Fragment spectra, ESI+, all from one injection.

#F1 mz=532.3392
strong (>30%): 184.0732 [C5H15NO4P+]
medium (5-30%): 86.0968 [C5H12N+] 409.2282 453.2546
weak (<5%): 104.1073
Level 3: LPC 19:3 | C27H50NO7P | [M+H]+. It comes off at 20.6 min.

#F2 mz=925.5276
strong (>30%): 431.2171
medium (5-30%): 311.2584 [C19H35O3+] 413.2080 432.2217 474.2597 [C21H42NNaO7P+]
Ion formula C42H84N2NaO14P2+; adduct and structure open. (p = 0.98). It comes off at 19.6 min.

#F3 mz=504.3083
strong (>30%): 59.0500 [C3H7O+] 195.0029 363.2890
medium (5-30%): 62.0609 [C2H8NO+] 81.0704 [C6H9+] 93.0702 [C7H9+] 95.0857 [C7H11+] 311.2584 [C19H35O3+] 340.7996 403.2297
Lipid: LPE 20:3 (C25H46NO7P, [M+H]+). It comes off at 26.2 min.

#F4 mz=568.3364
strong (>30%): 146.9818 [C2H5NaO4P+] 363.2892
medium (5-30%): 86.0970 [C5H12N+] 385.2712 509.2639 [C25H43NaO7P+ loss of C3H9N]
weak (<5%): 95.0859 104.1074 315.1291 364.2925
[M+Na]+ of LPC 20:3, C28H52NO7P. (p = 0.92). It comes off at 23.0 min.

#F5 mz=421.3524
strong (>30%): 89.0603 133.0860
medium (5-30%): 57.0706 [C4H9+] 69.0706 [C5H9+] 71.0861 [C5H11+] 83.0861 [C6H11+] 85.1018 [C6H13+] 97.1019 [C7H13+] 104.1072 341.2672
Likely formula C23H48O6 ([M+H]+, ion C23H49O6+). (p = 0.97). It comes off at 24.3 min.
Possible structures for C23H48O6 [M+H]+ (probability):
- 0.30 2-[2-[2-[2-(2-tridecoxyethoxy)ethoxy]ethoxy]ethoxy]ethanol, CCCCCCCCCCCCCOCCOCCOCCOCCOCCO
- 0.14 CC(C)CCCCCCCCCCOCCOCCOCCOCCOCCO
- 0.56 something else

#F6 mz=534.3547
strong (>30%): 104.1074 [C5H14NO+] 184.0733 [C5H15NO4P+]
medium (5-30%): 86.0969 [C5H12N+]
weak (<5%): 185.0771
lysophosphatidylcholine; LPC 19:2; C27H52NO7P; [M+H]+. It comes off at 23.8 min.

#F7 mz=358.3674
strong (>30%): 296.2946 [C19H38NO+ loss of C3H10O] 358.3683 [precursor]
medium (5-30%): 297.2979
weak (<5%): 57.0706 [C4H9+] 59.0500 [C3H7O+] 69.0704 [C5H9+] 83.0861 [C6H11+] 95.0859 [C7H11+] 104.1073 339.3457
Ion formula C22H48NO2+; adduct and structure open. (p = 0.92). It comes off at 22.2 min.

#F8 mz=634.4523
strong (>30%): 71.0862 [C5H11+] 89.0602 [C4H9O2+] 133.0860 [C6H13O3+]
medium (5-30%): 57.0705 [C4H9+] 85.1016 [C6H13+] 87.0445 [C4H7O2+] 177.1120 [C8H17O4+] 247.2051 291.2322 [C19H31O2+] 493.1287
Ion formula C33H64NO10+; adduct and structure open. (p = 1.00). It comes off at 20.4 min.

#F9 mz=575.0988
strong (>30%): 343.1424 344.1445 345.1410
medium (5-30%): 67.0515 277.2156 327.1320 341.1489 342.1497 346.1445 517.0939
No confident match or formula. It comes off at 22.8 min.

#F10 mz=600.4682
strong (>30%): 59.0500 [C3H7O+] 89.0602 [C4H9O2+] 101.0601 [C5H9O2+] 133.0861 [C6H13O3+]
medium (5-30%): 57.0707 [C4H9+] 71.0862 [C5H11+] 85.1017 [C6H13+] 104.1075 117.0914 [C6H13O2+]
weak (<5%): 57.0344 [C3H5O+]
Polidocanol, CCCCCCCCCCCCOCCOCCOCCOCCOCCOCCOCCOCCOCCO or a close isomer (C30H62O10, [M+NH4]+). Class: Organooxygen compounds. (p = 0.99). It comes off at 23.3 min.
Possible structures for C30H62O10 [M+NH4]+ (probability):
- 0.40 Polidocanol, CCCCCCCCCCCCOCCOCCOCCOCCOCCOCCOCCOCCOCCO
- 0.34 CCCCCCCCCCOCC(C)OCC(C)OCCOCCOCCOCCOCCOCCOCCO
- 0.26 something else

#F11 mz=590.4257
strong (>30%): 71.0862 [C5H11+] 89.0601 104.1072 133.0857 291.2325 [C19H31O2+]
medium (5-30%): 85.1014 [C6H13+] 121.0650 [C8H9O+] 165.0905 [C10H13O2+] 247.2052 488.2119
Ion formula C31H60NO9+; adduct and structure open. (p = 0.99). It comes off at 20.0 min.

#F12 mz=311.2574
strong (>30%): 69.0705 [C5H9+] 81.0704 [C6H9+] 83.0860 [C6H11+] 95.0859 [C7H11+] 97.1016 [C7H13+] 121.1013 [C9H13+] 135.1168 [C10H15+] 311.2577 [precursor]
medium (5-30%): 57.0343 [C3H5O+] 67.0549 [C5H7+]
Ion formula C19H35O3+; adduct and structure open. Class: Glycerolipids. Possibly formed in the source. (p = 1.00). It comes off at 21.7 min.

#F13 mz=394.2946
strong (>30%): 59.0499 [C3H7O+] 69.0705 [C5H9+] 104.1073 111.1171 [C8H15+]
medium (5-30%): 57.0706 [C4H9+] 83.0860 [C6H11+] 109.1014 [C8H13+] 149.0231 [C8H5O3+] 150.0269 340.7990
Ion formula C23H40NO4+; adduct and structure open. (p = 1.00). It comes off at 22.1 min.

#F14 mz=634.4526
strong (>30%): 71.0862 [C5H11+] 89.0602 [C4H9O2+] 133.0859 [C6H13O3+] 291.2300
medium (5-30%): 57.0705 [C4H9+] 85.1017 [C6H13+] 121.0646 [C8H9O+] 247.2059 [C17H27O+] 493.1304 588.1133
Ion formula C33H64NO10+; adduct and structure open. (p = 1.00). It comes off at 20.0 min.

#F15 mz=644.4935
strong (>30%): 59.0499 [C3H7O+] 89.0602 [C4H9O2+] 133.0858 [C6H13O3+] 262.2525 500.4807 501.4864
medium (5-30%): 57.0706 [C4H9+] 71.0861 [C5H11+] 87.0446 [C4H7O2+] 104.1073
Ion formula C32H70NO11+; adduct and structure open. (p = 0.92). It comes off at 23.6 min.

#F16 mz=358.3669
strong (>30%): 358.3681 [precursor]
medium (5-30%): 296.2946 [C19H38NO+ loss of C3H10O] 297.2979
weak (<5%): 59.0498 [C3H7O+] 69.0706 [C5H9+] 95.0861 [C7H11+] 143.0022 325.1494 331.2078 339.3358
Ion formula C22H48NO2+; adduct and structure open. (p = 0.92). It comes off at 22.6 min.

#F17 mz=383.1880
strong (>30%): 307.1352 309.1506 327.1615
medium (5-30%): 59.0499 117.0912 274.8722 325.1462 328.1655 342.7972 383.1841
Not annotated. It comes off at 23.2 min.

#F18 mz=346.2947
strong (>30%): 121.1015 [C9H13+] 135.1168 [C10H15+] 219.2106 [C16H27+] 237.2212 [C16H29O+] 284.2583 [C17H34NO2+ loss of C2H6O2] 285.2617 311.2578 [C19H35O3+ loss of H2O + NH3]
medium (5-30%): 81.0704 [C6H9+] 83.0861 [C6H11+] 95.0860 [C7H11+]
Ion formula C19H40NO4+; adduct and structure open. Class: Glycerolipids. (p = 1.00). It comes off at 22.8 min.

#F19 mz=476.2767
strong (>30%): 62.0608 [C2H8NO+] 335.2579 [C21H35O3+] 432.2201
medium (5-30%): 93.0705 [C7H9+] 95.0859 [C7H11+] 121.1014 [C9H13+] 177.1638 [C13H21+] 243.2108 [C18H27+] 304.2635 [C20H34NO+] 312.2618
LPE 18:3, C23H42NO7P, [M+H]+; lysophosphatidylethanolamine by its class-specific fragments. It comes off at 19.0 min.

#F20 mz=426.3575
strong (>30%): 85.0290 [C4H5O2+] 426.3578 [precursor]
medium (5-30%): 59.0499 [C3H7O+] 60.0815 [C3H10N+] 101.0601 [C5H9O2+] 285.2421
weak (<5%): 117.0910 144.1021 [C7H14NO2+] 367.2839
Fragments are those of a acylcarnitine. Mass fits CAR 18:1, C25H47NO4, as [M+H]+. It comes off at 20.5 min.

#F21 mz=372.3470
strong (>30%): 60.0452 [C2H6NO+] 91.0578
medium (5-30%): 69.0706 [C5H9+] 73.0474 83.0860 [C6H11+] 285.0098 286.0096 287.0084 336.3262 [C22H42NO+ loss of 2 H2O] 354.3361
Likely formula C22H45NO3 ([M+H]+, ion C22H46NO3+). (p = 0.98). It comes off at 22.1 min.

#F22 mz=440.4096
strong (>30%): 340.3208 [C21H42NO2+] 440.4099 [precursor]
medium (5-30%): 62.0607 [C2H8NO+] 139.0153 283.2632 [C18H35O2+] 299.2579 [C18H35O3+] 300.2895 [C18H38NO2+] 341.3237
weak (<5%): 81.0705 [C6H9+] 89.0602
Likely formula C27H53NO3 ([M+H]+, ion C27H54NO3+). (p = 0.94). It comes off at 21.0 min.
Possible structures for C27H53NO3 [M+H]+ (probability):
- 0.20 CCCCCCCCCCCCCCCC(=O)OCCN1C(C)(C)CC(O)CC1(C)C (in silico)
- 0.80 something else

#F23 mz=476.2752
strong (>30%): 433.2325 [C19H39NaO7P+ loss of C2H5N]
medium (5-30%): 104.1072 120.9662 195.0026 [C3H9NaO6P+] 313.2734 335.2563 [C19H36NaO3+] 415.2216 [C19H37NaO6P+ loss of C2H7NO] 434.2363
weak (<5%): 184.0733 432.2203
Tentative: LPE 16:0 (C21H44NO7P, [M+Na]+). Class: lysophosphatidylethanolamine. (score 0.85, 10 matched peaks). It comes off at 25.9 min.

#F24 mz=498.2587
strong (>30%): 104.1073 [C5H14NO+] 105.1107 120.9663 164.0082 [C2H8NNaO4P+] 184.0732 185.0769 186.0778 335.2579 [C21H35O3+] 357.2394 455.2166 [C21H37NaO7P+ loss of C2H5N]
Ion formula C23H42NNaO7P+; adduct and structure open. Class: Glycerophospholipids. (p = 0.97). It comes off at 18.4 min.

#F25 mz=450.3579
strong (>30%): 60.0816 [C3H10N+] 85.0289 [C4H5O2+] 450.3578 [precursor]
medium (5-30%): 67.0550 [C5H7+] 69.0705 [C5H9+] 81.0704 [C6H9+] 83.0860 [C6H11+] 95.0858 [C7H11+] 109.1015 [C8H13+] 370.3008
[M+H]+ of CAR 20:3, C27H47NO4 (rule-based lipid annotation). It comes off at 19.5 min.

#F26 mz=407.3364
strong (>30%): 57.0707 [C4H9+] 71.0862 [C5H11+] 89.0603 133.0858
medium (5-30%): 59.0499 [C3H7O+] 69.0705 [C5H9+] 80.0501 85.1018 [C6H13+] 129.0526 301.1422
Likely formula C22H46O6 ([M+H]+, ion C22H47O6+). Class: Organooxygen compounds. (p = 0.96). It comes off at 21.3 min.
Possible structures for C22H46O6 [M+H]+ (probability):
- 0.30 Laureth-5, CCCCCCCCCCCCOCCOCCOCCOCCOCCO
- 0.04 CCCCCCCCC(C)CCOCCOCCOCCOCCOCCO
- 0.66 something else

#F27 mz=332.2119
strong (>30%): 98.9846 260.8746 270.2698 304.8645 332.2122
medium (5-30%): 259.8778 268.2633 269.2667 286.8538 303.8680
Unknown. It comes off at 26.3 min.

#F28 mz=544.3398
strong (>30%): 104.1073 [C5H14NO+] 184.0733 [C5H15NO4P+]
medium (5-30%): 86.0969 [C5H12N+]
weak (<5%): 60.0815 526.3297 [C28H49NO6P+ loss of H2O]
Fragments are those of a lysophosphatidylcholine. Mass fits LPC 20:4, C28H50NO7P, as [M+H]+. It comes off at 20.6 min.

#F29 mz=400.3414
strong (>30%): 85.0289 [C4H5O2+] 400.3424 [precursor]
medium (5-30%): 60.0815 [C3H10N+] 341.2686 [C20H37O4+ loss of C3H9N]
weak (<5%): 57.0705 69.0705 71.0862 168.0763 239.2369
Ion formula C23H46NO4+; adduct and structure open. Class: Fatty Acyls. (p = 1.00). It comes off at 19.1 min.

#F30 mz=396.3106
strong (>30%): 59.0499 [C3H7O+] 69.0705 [C5H9+] 81.0703 [C6H9+] 89.0601 95.0858 [C7H11+] 101.0600 [C5H9O2+] 111.1171 [C8H15+] 121.1014 [C9H13+] 175.1479 [C13H19+] 287.2366
Likely formula C23H38O4 ([M+NH4]+, ion C23H42NO4+). (p = 0.99). It comes off at 25.1 min.

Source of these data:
Organism: Bathymodiolus puteoserpentis
Instrument: Q Exactive
Preparation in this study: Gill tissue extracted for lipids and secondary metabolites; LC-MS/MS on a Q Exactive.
Material: gill tissue
Project: Bathymodiolus comp
Tags: metabolomics
